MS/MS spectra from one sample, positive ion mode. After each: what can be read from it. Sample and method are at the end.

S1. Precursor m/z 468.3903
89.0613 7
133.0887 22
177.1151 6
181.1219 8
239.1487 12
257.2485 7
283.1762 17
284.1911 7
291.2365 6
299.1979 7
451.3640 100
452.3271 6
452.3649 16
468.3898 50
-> Composition C24H54NO7+; not identified further. Likely class: Organooxygen compounds. Estimated probability 0.97. tR 6.6 min.
Peaks: 181.1219 C11H17O2+; 239.1487 C10H23O6+; 257.2485 C16H33O2+; 283.1762 C12H27O7+; 451.3640 C24H51O7+ loss of NH3; 468.3898 C24H54NO7+ (precursor)

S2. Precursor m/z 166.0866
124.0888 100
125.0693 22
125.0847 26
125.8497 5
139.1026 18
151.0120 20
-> Composition C9H12NO2+; not identified further. Estimated probability 0.92. tR 8.4 min.

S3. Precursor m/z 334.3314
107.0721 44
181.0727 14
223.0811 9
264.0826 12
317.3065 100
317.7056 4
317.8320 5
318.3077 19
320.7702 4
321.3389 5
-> C19H44NO3+; most likely C19H40O3 as [M+NH4]+. No structure assigned. Estimated probability 0.92. tR 7.6 min.
Peaks: 317.3065 C19H41O3+ loss of NH3
Possible structures for C19H40O3 [M+NH4]+ (probability): 30% 2-(2-pentadecoxyethoxy)ethanol, CCCCCCCCCCCCCCCOCCOCCO; 3% CC(C)CCCCCCCCCCCCOCCOCCO (in silico); 67% none of these

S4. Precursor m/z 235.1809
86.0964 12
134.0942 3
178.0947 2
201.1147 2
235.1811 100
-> C14H23N2O+; most likely C14H22N2O as [M+H]+. No structure assigned. Estimated probability 0.95. tR 9.0 min.
Peaks: 86.0964 C5H12N+; 235.1811 C14H23N2O+ (precursor)

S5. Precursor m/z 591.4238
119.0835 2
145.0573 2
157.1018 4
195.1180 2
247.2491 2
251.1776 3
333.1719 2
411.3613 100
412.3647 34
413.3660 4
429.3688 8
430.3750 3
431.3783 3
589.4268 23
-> C35H59O7+; most likely C35H58O7 as [M+H]+. No structure assigned. Estimated probability 0.92. tR 7.2 min.
Peaks: 411.3613 C29H47O+
Possible structures for C35H58O7 [M+H]+ (probability): 47% CCC(CCC(C)C1CCC2C3C(=O)C=C4CC(OC5OC(CO)C(O)C(O)C5O)CCC4(C)C3CCC12C)C(C)C; 53% none of these

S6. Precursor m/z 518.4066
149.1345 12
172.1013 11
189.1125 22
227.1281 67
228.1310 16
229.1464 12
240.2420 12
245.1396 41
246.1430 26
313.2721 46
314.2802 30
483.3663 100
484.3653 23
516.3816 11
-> Composition C28H56NO7+; not identified further. Likely class: Glycerolipids. Estimated probability 1.00. tR 7.7 min.
Peaks: 189.1125 C9H17O4+; 227.1281 C12H19O4+; 229.1464 C15H19NO+•; 245.1396 C12H21O5+; 313.2721 C19H37O3+; 483.3663 C28H51O6+ loss of H2O + NH3; 484.3653 C27H50NO6+ loss of CH6O

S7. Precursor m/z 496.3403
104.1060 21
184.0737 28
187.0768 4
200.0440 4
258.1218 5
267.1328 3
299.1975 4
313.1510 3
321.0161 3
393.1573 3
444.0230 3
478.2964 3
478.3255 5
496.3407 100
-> Lipid: LPC 16:0 (C24H50NO7P, [M+H]+). tR 5.9 min.
Peaks: 104.1060 C5H14NO+; 184.0737 C5H15NO4P+; 299.1975 C13H32O5P+; 478.3255 C24H49NO6P+ loss of H2O; 496.3407 C24H51NO7P+ (precursor)

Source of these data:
Species: Homo sapiens
Instrument: maXis
Preparation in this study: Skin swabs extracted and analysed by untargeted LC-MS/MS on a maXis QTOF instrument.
Clinical group: healthy
Material: skin swab
Data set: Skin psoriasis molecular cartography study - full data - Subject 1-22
